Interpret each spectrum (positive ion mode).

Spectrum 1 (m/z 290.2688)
picco 104.0710: 1000 = C4H10NO2+; picco 290.2686: 756 = C16H36NO3+ (precursor); picco 85.1017: 115 = C6H13+; picco 272.2585: 68 = C16H34NO2+ loss of H2O
Annotation?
Composition C16H36NO3+; not identified further. Retention 559 s.
Ranked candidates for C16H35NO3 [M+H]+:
2-[dodecoxy(2-hydroxyethyl)amino]ethanol, CCCCCCCCCCCCON(CCO)CCO: 0.08
CCCCCCCCCCCCOCC(N)(CO)CO (in silico): 0.04
none of these: 0.88

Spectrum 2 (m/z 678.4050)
picco 87.0446: 1000 = C4H7O2+; picco 103.0394: 734 = C4H7O3+; picco 131.0704: 266 = C6H11O3+; picco 175.0965: 234 = C8H15O4+; picco 139.1117: 206 = C9H15O+;
picco 89.0602: 194 = C4H9O2+; picco 121.0650: 143 = C8H9O+; picco 643.3688: 140 = C33H55O12+ loss of H2O + NH3; picco 111.1171: 120 = C8H15+; picco 133.0861: 119 = C6H13O3+;
picco 183.1379: 115 = C11H19O2+; picco 157.1223: 100 = C9H17O2+; picco 165.0911: 77 = C10H13O2+; picco 321.2062: 76 = C19H29O4+; picco 121.1014: 71 = C9H13+;
picco 97.1017: 70 = C7H13+; picco 147.0653: 60 = C6H11O4+; picco 135.0805: 58 = C9H11O+
What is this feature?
Likely formula C33H56O13 ([M+NH4]+, ion C33H60NO13+). Retention 543 s.

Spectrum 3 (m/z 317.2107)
picco 271.2054: 1000 = C19H27O+ loss of CH2O2; picco 187.1117: 573 = C13H15O+; picco 317.2104: 295 = C20H29O3+ (precursor); picco 233.1171: 184 = C14H17O3+ loss of C6H12; picco 229.1584: 143 = C16H21O+ loss of C4H8O2;
picco 215.1430: 138 = C15H19O+; picco 135.0804: 59 = C9H11O+; picco 201.1276: 40 = C14H17O+; picco 109.1014: 31; picco 159.1168: 29;
picco 228.1501: 24; picco 173.0954: 24
Which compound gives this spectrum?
Composition C20H29O3+; not identified further. Retention 562 s.

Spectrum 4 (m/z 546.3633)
picco 103.0394: 1000 = C4H7O3+; picco 87.0446: 556 = C4H7O2+; picco 131.0703: 350 = C6H11O3+; picco 83.0861: 315 = C6H11+; picco 303.2320: 287;
picco 89.0603: 167 = C4H9O2+; picco 133.0861: 150 = C6H13O3+; picco 379.2836: 139; picco 161.0963: 135 = C11H13O+; picco 175.0965: 121 = C8H15O4+;
picco 147.0802: 114 = C10H11O+; picco 133.0649: 112 = C9H9O+; picco 135.0805: 112 = C9H11O+; picco 317.2466: 89; picco 241.1432: 82 = C13H21O4+;
picco 147.0656: 78 = C6H11O4+; picco 165.0912: 75 = C10H13O2+; picco 175.1117: 74 = C12H15O+
Which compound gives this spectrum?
Likely formula C28H48O9 ([M+NH4]+, ion C28H52NO9+). Retention 568 s.
Ranked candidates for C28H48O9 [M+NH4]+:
CCCCCCCCc1ccc(OCCOCCOCCOCCOCCOCCOCC(=O)O)cc1: 0.18
none of these: 0.82

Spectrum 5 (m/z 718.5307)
picco 117.0912: 1000 = C6H13O2+; picco 175.1328: 415 = C9H19O3+; picco 115.0757: 143 = C6H11O2+; picco 233.1737: 119; picco 103.0758: 51 = C5H11O2+;
picco 99.0809: 50 = C6H11O+; picco 101.0965: 43 = C6H13O+; picco 199.1447: 25; picco 81.0703: 23; picco 409.0302: 23;
picco 157.1222: 22; picco 97.0649: 21; picco 620.3270: 21
Which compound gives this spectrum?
Likely formula C35H72O13 ([M+NH4]+, ion C35H76NO13+). Retention 570 s.
Ranked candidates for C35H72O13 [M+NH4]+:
CC(O)COC(C)COC(C)COC(C)COC(C)COC(C)COC(C)COC(C)COC(C)COC(C)COC(C)COCCO (in silico): 0.12
CC(CO)OCC(C)OCC(C)OCC(C)OCC(C)OCC(C)OCC(C)OCC(C)OCC(C)OCC(C)OCC(C)OCCO (in silico): 0.04
none of these: 0.84

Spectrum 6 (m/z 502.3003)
picco 467.2641: 1000 = C25H39O8+ loss of H2O + NH3; picco 421.2585: 817 = C24H37O6+ loss of CH7NO3; picco 87.0446: 761 = C4H7O2+; picco 139.1117: 734 = C9H15O+; picco 103.0394: 541 = C4H7O3+;
picco 157.1222: 536 = C9H17O2+; picco 111.1173: 375 = C8H15+; picco 335.2215: 338 = C20H31O4+; picco 135.0804: 320 = C9H11O+; picco 97.1016: 287 = C7H13+;
picco 197.1173: 284 = C11H17O3+; picco 121.0651: 260 = C8H9O+; picco 121.1014: 229 = C9H13+; picco 179.1064: 224 = C11H15O2+; picco 203.1066: 220 = C13H15O2+;
picco 449.2545: 215 = C25H37O7+ loss of 2 H2O + NH3; picco 89.0601: 202 = C4H9O2+; picco 131.0704: 196 = C6H11O3+
Best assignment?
Likely formula C25H40O9 ([M+NH4]+, ion C25H44NO9+). Retention 548 s.

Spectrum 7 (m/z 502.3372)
picco 103.0394: 1000 = C4H7O3+; picco 87.0446: 725 = C4H7O2+; picco 83.0862: 651 = C6H11+; picco 131.0705: 451 = C6H11O3+; picco 335.2583: 327 = C21H35O3+;
picco 303.2319: 323; picco 259.2049: 188; picco 161.0959: 175 = C11H13O+; picco 133.0650: 174 = C9H9O+; picco 89.0601: 159 = C4H9O2+;
picco 135.0804: 153 = C9H11O+; picco 197.1171: 140 = C11H17O3+; picco 147.0795: 129; picco 147.0657: 119 = C6H11O4+; picco 121.0653: 119 = C8H9O+;
picco 467.3006: 108 = C26H43O7+ loss of H2O + NH3; picco 133.0862: 102 = C6H13O3+; picco 439.2694: 101 = C24H39O7+ loss of C2H9NO
Identity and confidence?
Likely formula C26H44O8 ([M+NH4]+, ion C26H48NO8+). Retention 568 s.

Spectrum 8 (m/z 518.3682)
picco 89.0603: 1000; picco 121.0650: 820 = C8H9O+; picco 133.0860: 742; picco 165.0910: 541 = C10H13O2+; picco 359.2062: 502 = C18H31O7+;
picco 83.0861: 231 = C6H11+; picco 289.2161: 180; picco 501.3431: 180 = C27H49O8+ loss of NH3; picco 147.0804: 173 = C10H11O+; picco 143.1428: 157 = C9H19O+;
picco 177.1122: 145; picco 209.1169: 136 = C12H17O3+; picco 125.1326: 119 = C9H17+; picco 245.1900: 111 = C17H25O+; picco 93.0705: 110 = C7H9+;
picco 133.0654: 100 = C9H9O+; picco 87.0445: 88 = C4H7O2+; picco 161.0962: 85 = C11H13O+
What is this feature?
Composition C27H52NO8+; not identified further. Likely class: Benzene and substituted derivatives. Retention 548 s.

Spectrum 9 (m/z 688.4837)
picco 131.0703: 1000 = C6H11O3+; picco 103.0757: 144 = C5H11O2+; picco 117.0912: 126 = C6H13O2+; picco 175.1329: 62 = C9H19O3+; picco 189.1120: 45 = C9H17O4+;
picco 115.0756: 24
What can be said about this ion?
Likely formula C33H66O13 ([M+NH4]+, ion C33H70NO13+). Retention 572 s.
Ranked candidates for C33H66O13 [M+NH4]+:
CC(O)COC(C)COC(C)COC(C)COC(C)COC(C)COC(C)COC(C)COC(C)COC(C)COC(C)C(=O)O (in silico): 0.12
CC(O)COC(C)COC(C)COC(C)COC(C)COC(C)COC(C)COC(C)COC(C)COC(C)COCCC(=O)O: 0.06
none of these: 0.82

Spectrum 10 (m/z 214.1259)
picco 102.0012: 1000 = C3H4NOS+; picco 214.1258: 426 = C11H20NOS+ (precursor)
What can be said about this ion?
Octhilinone, CCCCCCCCn1sccc1=O; C11H19NOS, [M+H]+. No standard was run. Retention 565 s.
Ranked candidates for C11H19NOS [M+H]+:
Octhilinone, CCCCCCCCn1sccc1=O: 0.93
2-octoxy-1,3-thiazole, CCCCCCCCOc1nccs1: 0.03
none of these: 0.04

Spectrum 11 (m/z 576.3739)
picco 103.0394: 1000 = C4H7O3+; picco 87.0446: 510 = C4H7O2+; picco 133.0649: 318 = C9H9O+; picco 89.0602: 219 = C4H9O2+; picco 289.2160: 211 = C19H29O2+;
picco 131.0705: 209 = C6H11O3+; picco 245.1901: 196 = C17H25O+; picco 147.0804: 149 = C10H11O+; picco 133.0860: 129 = C6H13O3+; picco 175.0966: 122 = C8H15O4+;
picco 121.0651: 97 = C8H9O+; picco 147.0653: 88 = C6H11O4+; picco 161.0962: 81 = C11H13O+; picco 135.0807: 76 = C9H11O+; picco 159.0805: 58 = C11H11O+;
picco 333.2419: 50; picco 149.0964: 46 = C10H13O+; picco 177.0909: 45 = C11H13O2+
Which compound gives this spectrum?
Likely formula C29H50O10 ([M+NH4]+, ion C29H54NO10+). Retention 573 s.

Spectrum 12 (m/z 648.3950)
picco 87.0446: 1000 = C4H7O2+; picco 103.0394: 361 = C4H7O3+; picco 131.0703: 302 = C6H11O3+; picco 175.0966: 284 = C8H15O4+; picco 89.0602: 157 = C4H9O2+;
picco 153.1276: 100 = C10H17O+; picco 121.0649: 91 = C8H9O+; picco 567.3507: 80; picco 133.0860: 79 = C6H13O3+; picco 197.1540: 74 = C12H21O2+;
picco 95.0858: 63 = C7H11+; picco 135.0807: 57 = C9H11O+; picco 613.3561: 53; picco 165.0908: 52 = C10H13O2+; picco 111.0805: 50 = C7H11O+;
picco 171.1384: 49 = C10H19O2+; picco 219.1218: 46; picco 135.1168: 45 = C10H15+
Which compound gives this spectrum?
Likely formula C32H54O12 ([M+NH4]+, ion C32H58NO12+). Retention 565 s.

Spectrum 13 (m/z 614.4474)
picco 115.0756: 1000 = C6H11O2+; picco 117.0911: 860 = C6H13O2+; picco 175.1333: 318 = C9H19O3+; picco 97.0653: 246 = C6H9O+; picco 233.1746: 124 = C12H25O4+;
picco 79.0550: 50 = C6H7+; picco 251.2549: 49; picco 134.0434: 48
Which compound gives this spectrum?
Likely formula C30H60O11 ([M+NH4]+, ion C30H64NO11+). Likely class: Organooxygen compounds. Retention 559 s.
Ranked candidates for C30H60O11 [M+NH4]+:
CC(O)COC(C)COC(C)COC(C)COC(C)COC(C)COC(C)COC(C)COC(C)COCC1CO1 (in silico): 0.14
CC(CO)OCC(C)OCC(C)OCC(C)OCC(C)OCC(C)OCC(C)OCC(C)OCC(C)OCC1CO1 (in silico): 0.03
none of these: 0.83

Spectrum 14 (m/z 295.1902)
picco 221.1171: 1000 = C13H17O3+ loss of C4H10O; picco 85.0290: 799 = C4H5O2+; picco 175.1117: 341 = C12H15O+; picco 101.0237: 321 = C4H5O3+; picco 193.1223: 297 = C12H17O2+;
picco 139.1118: 263 = C9H15O+; picco 239.1274: 226 = C13H19O4+ loss of C4H8; picco 295.1898: 182 = C17H27O4+ (precursor); picco 83.0862: 133 = C6H11+; picco 133.1010: 130 = C10H13+;
picco 161.0962: 127 = C11H13O+; picco 203.1066: 125; picco 165.0546: 114 = C9H9O3+; picco 121.1014: 101 = C9H13+; picco 179.1069: 98 = C11H15O2+;
picco 95.0861: 80 = C7H11+; picco 123.0805: 75 = C8H11O+; picco 189.0549: 75
Best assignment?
Likely formula C17H26O4 ([M+H]+, ion C17H27O4+). Retention 575 s.

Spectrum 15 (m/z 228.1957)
picco 95.0860: 1000 = C7H11+; picco 175.1481: 652 = C13H19+ loss of 2 H2O + NH3; picco 109.1014: 633 = C8H13+; picco 81.0705: 424 = C6H9+; picco 83.0861: 351 = C6H11+;
picco 97.1016: 258 = C7H13+; picco 193.1587: 237 = C13H21O+ loss of H2O + NH3; picco 133.1012: 231 = C10H13+ loss of C3H13NO2; picco 119.0857: 185 = C9H11+; picco 93.0703: 133 = C7H9+;
picco 147.1168: 112 = C11H15+ loss of C2H11NO2; picco 151.1481: 101 = C11H19+ loss of C2H7NO2; picco 228.1958: 100 = C13H26NO2+ (precursor); picco 97.0652: 96 = C6H9O+; picco 111.0807: 91 = C7H11O+;
picco 137.0961: 82; picco 107.0858: 81 = C8H11+; picco 123.1169: 76 = C9H15+
Which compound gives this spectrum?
Composition C13H26NO2+; not identified further. Retention 559 s.

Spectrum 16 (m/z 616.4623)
picco 117.0912: 1000 = C6H13O2+; picco 175.1328: 414 = C9H19O3+; picco 115.0756: 168 = C6H11O2+; picco 233.1745: 167 = C12H25O4+; picco 99.0808: 53 = C6H11O+;
picco 101.0965: 41 = C6H13O+; picco 97.0651: 33; picco 291.2168: 31; picco 447.3476: 22
Best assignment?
PPG (10), CC(O)COC(C)COC(C)COC(C)COC(C)COC(C)COC(C)COC(C)COC(C)COC(C)CO or a close isomer (C30H62O11, [M+NH4]+). Likely class: Organooxygen compounds. Retention 544 s.
Ranked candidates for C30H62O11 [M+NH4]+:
PPG (10), CC(O)COC(C)COC(C)COC(C)COC(C)COC(C)COC(C)COC(C)COC(C)COC(C)CO: 0.48
CC(O)COC(C)COC(C)COC(C)COC(C)COCC(C)OCC(C)OCC(C)OCC(C)OCC(C)O: 0.10
none of these: 0.42

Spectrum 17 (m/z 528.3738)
picco 87.0446: 1000 = C4H7O2+; picco 117.0912: 443 = C6H13O2+; picco 175.1329: 139 = C9H19O3+; picco 115.0758: 79 = C6H11O2+; picco 233.1750: 62 = C12H25O4+;
picco 145.0862: 42 = C7H13O3+; picco 203.1290: 23; picco 97.0647: 22; picco 91.9537: 22; picco 237.9552: 21
Annotation?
Likely formula C25H50O10 ([M+NH4]+, ion C25H54NO10+). Retention 553 s.

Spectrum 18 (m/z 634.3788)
picco 87.0446: 1000 = C4H7O2+; picco 103.0394: 856 = C4H7O3+; picco 599.3424: 375 = C31H51O11+ loss of H2O + NH3; picco 131.0704: 334 = C6H11O3+; picco 175.0965: 283 = C8H15O4+;
picco 139.1118: 197 = C9H15O+; picco 111.1171: 185 = C8H15+; picco 89.0603: 171 = C4H9O2+; picco 121.0650: 161 = C8H9O+; picco 133.0859: 116 = C6H13O3+;
picco 157.1223: 114 = C9H17O2+; picco 321.2055: 111; picco 553.3375: 105 = C30H49O9+ loss of CH7NO3; picco 183.1378: 96 = C11H19O2+; picco 165.0909: 90 = C10H13O2+;
picco 147.0651: 81 = C6H11O4+; picco 135.0805: 74 = C9H11O+; picco 219.1223: 70 = C10H19O5+
Which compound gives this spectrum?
Likely formula C31H52O12 ([M+NH4]+, ion C31H56NO12+). Retention 548 s.

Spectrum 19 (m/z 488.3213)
picco 103.0394: 1000 = C4H7O3+; picco 87.0446: 762 = C4H7O2+; picco 121.0650: 475 = C8H9O+; picco 329.1590: 370; picco 197.1174: 330 = C11H17O3+;
picco 135.0804: 302 = C9H11O+; picco 131.0704: 273 = C6H11O3+; picco 165.0910: 241 = C10H13O2+; picco 83.0860: 235 = C6H11+; picco 89.0603: 226 = C4H9O2+;
picco 147.0806: 221 = C10H11O+; picco 143.1432: 205 = C9H19O+; picco 177.0913: 188 = C11H13O2+; picco 149.0962: 186 = C10H13O+; picco 161.0960: 172 = C11H13O+;
picco 321.2424: 168 = C20H33O3+; picco 289.2164: 166; picco 133.0652: 162 = C9H9O+
What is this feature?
Likely formula C25H42O8 ([M+NH4]+, ion C25H46NO8+). Retention 553 s.

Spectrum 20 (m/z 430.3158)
picco 271.1540: 1000 = C14H23O5+; picco 121.0649: 741 = C8H9O+; picco 89.0602: 466; picco 165.0911: 428 = C10H13O2+; picco 143.1432: 265 = C9H19O+;
picco 133.0860: 253; picco 83.0861: 223 = C6H11+; picco 209.1169: 138 = C12H17O3+; picco 125.1329: 86 = C9H17+; picco 147.0804: 81 = C10H11O+;
picco 93.0705: 75 = C7H9+; picco 413.2869: 68; picco 132.1022: 67; picco 177.1121: 63; picco 289.2161: 47;
picco 133.0652: 42 = C9H9O+; picco 395.2791: 41 = C23H39O5+ loss of H2O + NH3; picco 87.0446: 40 = C4H7O2+
Annotation?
Composition C23H44NO6+; not identified further. Retention 545 s.

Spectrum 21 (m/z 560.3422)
picco 87.0446: 1000 = C4H7O2+; picco 131.0703: 967 = C6H11O3+; picco 103.0393: 543 = C4H7O3+; picco 479.3001: 470 = C27H43O7+ loss of CH7NO3; picco 153.1272: 427 = C10H17O+;
picco 241.1431: 424 = C13H21O4+; picco 135.0805: 300 = C9H11O+; picco 171.1377: 273 = C10H19O2+; picco 125.1325: 241 = C9H17+; picco 175.0966: 233 = C8H15O4+;
picco 89.0602: 228 = C4H9O2+; picco 179.1063: 219 = C11H15O2+; picco 133.0858: 208 = C6H13O3+; picco 95.0859: 207 = C7H11+; picco 121.0651: 157 = C8H9O+;
picco 111.0806: 139 = C7H11O+; picco 135.1166: 138 = C10H15+; picco 221.1173: 119 = C13H17O3+
What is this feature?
Likely formula C28H46O10 ([M+NH4]+, ion C28H50NO10+). Retention 563 s.

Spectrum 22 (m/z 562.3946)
picco 89.0602: 1000 = C4H9O2+; picco 133.0859: 834 = C6H13O3+; picco 121.0649: 726 = C8H9O+; picco 165.0910: 351 = C10H13O2+; picco 133.0653: 219 = C9H9O+;
picco 83.0861: 193 = C6H11+; picco 403.2330: 185 = C20H35O8+; picco 209.1169: 184 = C12H17O3+; picco 147.0804: 166 = C10H11O+; picco 177.1121: 156 = C8H17O4+;
picco 143.1428: 147 = C9H19O+; picco 307.2266: 142 = C19H31O3+; picco 545.3669: 122; picco 289.2163: 122 = C19H29O2+; picco 245.1905: 118 = C17H25O+;
picco 87.0447: 117 = C4H7O2+; picco 161.0965: 115 = C11H13O+; picco 93.0705: 87 = C7H9+
What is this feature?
Likely formula C29H52O9 ([M+NH4]+, ion C29H56NO9+). Retention 550 s.

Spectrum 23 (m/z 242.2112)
picco 242.2113: 1000 = C14H28NO2+ (precursor); picco 210.1852: 305 = C13H24NO+ loss of CH4O; picco 95.0860: 269 = C7H11+; picco 109.1016: 167 = C8H13+; picco 81.0704: 155 = C6H9+;
picco 175.1479: 124 = C13H19+ loss of CH9NO2; picco 83.0860: 116 = C6H11+; picco 225.1846: 108 = C14H25O2+ loss of NH3; picco 93.0704: 101 = C7H9+; picco 133.1014: 92 = C10H13+;
picco 119.0857: 71 = C9H11+; picco 107.0857: 57 = C8H11+; picco 91.0547: 56 = C7H7+; picco 193.1586: 52 = C13H21O+ loss of CH7NO; picco 149.1325: 40 = C11H17+ loss of C3H11NO2;
picco 79.0546: 40 = C6H7+; picco 97.1016: 40 = C7H13+; picco 147.1165: 40 = C11H15+ loss of C3H13NO2
Which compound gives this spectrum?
Composition C14H28NO2+; not identified further. Retention 560 s.

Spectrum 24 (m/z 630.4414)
picco 131.0703: 1000 = C6H11O3+; picco 103.0757: 157 = C5H11O2+; picco 117.0912: 124 = C6H13O2+; picco 175.1329: 56 = C9H19O3+; picco 189.1125: 33;
picco 115.0757: 25
Annotation?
Likely formula C30H60O12 ([M+NH4]+, ion C30H64NO12+). Retention 546 s.
Ranked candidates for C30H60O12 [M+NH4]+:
CC(O)COC(C)COC(C)COC(C)COC(C)COC(C)COC(C)COC(C)COC(C)COC(C)C(=O)O (in silico): 0.09
CC(O)COC(C)COC(C)COC(C)COC(C)COC(C)COC(C)COC(C)COC(C)COCCC(=O)O: 0.06
none of these: 0.85

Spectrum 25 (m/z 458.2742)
picco 157.1223: 1000 = C9H17O2+; picco 139.1117: 655 = C9H15O+; picco 377.2321: 601 = C22H33O5+ loss of CH7NO3; picco 87.0446: 433 = C4H7O2+; picco 221.1171: 336 = C13H17O3+;
picco 111.1171: 245 = C8H15+; picco 97.1016: 242 = C7H13+; picco 97.0653: 239 = C6H9O+; picco 423.2372: 175; picco 121.1014: 162 = C9H13+;
picco 135.0805: 148 = C9H11O+; picco 103.0394: 141 = C4H7O3+; picco 319.1901: 123; picco 161.0959: 83 = C11H13O+; picco 265.1071: 82;
picco 359.2215: 76 = C22H31O4+ loss of CH9NO4; picco 121.0650: 74 = C8H9O+; picco 133.0649: 72 = C9H9O+
Identity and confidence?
Likely formula C23H36O8 ([M+NH4]+, ion C23H40NO8+). Retention 539 s.

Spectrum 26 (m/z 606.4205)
picco 89.0602: 1000 = C4H9O2+; picco 133.0860: 789 = C6H13O3+; picco 121.0651: 562 = C8H9O+; picco 165.0906: 275 = C10H13O2+; picco 177.1126: 208 = C8H17O4+;
picco 87.0447: 164 = C4H7O2+; picco 147.0807: 155 = C10H11O+; picco 83.0861: 150 = C6H11+; picco 133.0651: 147 = C9H9O+; picco 209.1177: 142 = C12H17O3+;
picco 289.2170: 134 = C19H29O2+; picco 143.1432: 124 = C9H19O+; picco 307.2265: 121 = C19H31O3+; picco 245.1903: 108 = C17H25O+; picco 589.3937: 104;
picco 161.0969: 103 = C11H13O+; picco 175.1124: 80 = C12H15O+; picco 125.1329: 76 = C9H17+
Identity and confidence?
Likely formula C31H56O10 ([M+NH4]+, ion C31H60NO10+). Retention 552 s.

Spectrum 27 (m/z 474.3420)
picco 315.1805: 1000 = C16H27O6+; picco 89.0602: 992; picco 121.0649: 990 = C8H9O+; picco 133.0860: 857; picco 165.0910: 625 = C10H13O2+;
picco 83.0860: 301 = C6H11+; picco 147.0805: 294 = C10H11O+; picco 457.3156: 290 = C25H45O7+ loss of NH3; picco 209.1168: 229 = C12H17O3+; picco 289.2166: 196;
picco 161.0961: 174 = C11H13O+; picco 93.0702: 153 = C7H9+; picco 245.1906: 153 = C17H25O+; picco 439.3039: 150; picco 143.1430: 133 = C9H19O+;
picco 133.0649: 109 = C9H9O+; picco 227.1272: 100; picco 87.0446: 94 = C4H7O2+
Which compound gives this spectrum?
Likely formula C25H44O7 ([M+NH4]+, ion C25H48NO7+). Likely class: Benzene and substituted derivatives. Retention 545 s.

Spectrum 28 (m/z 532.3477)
picco 103.0394: 1000 = C4H7O3+; picco 87.0446: 551 = C4H7O2+; picco 133.0649: 374 = C9H9O+; picco 131.0704: 312 = C6H11O3+; picco 289.2161: 282 = C19H29O2+;
picco 147.0806: 213 = C10H11O+; picco 245.1899: 211 = C17H25O+; picco 89.0602: 196 = C4H9O2+; picco 133.0860: 154 = C6H13O3+; picco 121.0650: 138 = C8H9O+;
picco 135.0805: 130 = C9H11O+; picco 161.0961: 110 = C11H13O+; picco 147.0654: 98 = C6H11O4+; picco 149.0962: 88 = C10H13O+; picco 175.0968: 86 = C8H15O4+;
picco 159.0804: 74 = C11H11O+; picco 303.2317: 74; picco 497.3141: 73
What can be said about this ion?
Likely formula C27H46O9 ([M+NH4]+, ion C27H50NO9+). Likely class: Benzene and substituted derivatives. Retention 573 s.

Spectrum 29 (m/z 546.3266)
picco 511.2902: 1000 = C27H43O9+ loss of H2O + NH3; picco 87.0446: 653 = C4H7O2+; picco 103.0394: 642 = C4H7O3+; picco 131.0703: 560 = C6H11O3+; picco 139.1116: 411 = C9H15O+;
picco 465.2840: 325; picco 111.1171: 283 = C8H15+; picco 135.0805: 258 = C9H11O+; picco 121.0650: 212 = C8H9O+; picco 379.2483: 211 = C22H35O5+;
picco 157.1222: 203 = C9H17O2+; picco 241.1421: 175; picco 97.1016: 173 = C7H13+; picco 89.0602: 172 = C4H9O2+; picco 175.0968: 152 = C8H15O4+;
picco 493.2798: 152 = C27H41O8+ loss of 2 H2O + NH3; picco 165.0907: 140 = C10H13O2+; picco 133.0858: 136 = C6H13O3+
What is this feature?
Likely formula C27H44O10 ([M+NH4]+, ion C27H48NO10+). Retention 549 s.

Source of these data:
Source given for the study: environmental samples
MS platform: Q Exactive
Preparation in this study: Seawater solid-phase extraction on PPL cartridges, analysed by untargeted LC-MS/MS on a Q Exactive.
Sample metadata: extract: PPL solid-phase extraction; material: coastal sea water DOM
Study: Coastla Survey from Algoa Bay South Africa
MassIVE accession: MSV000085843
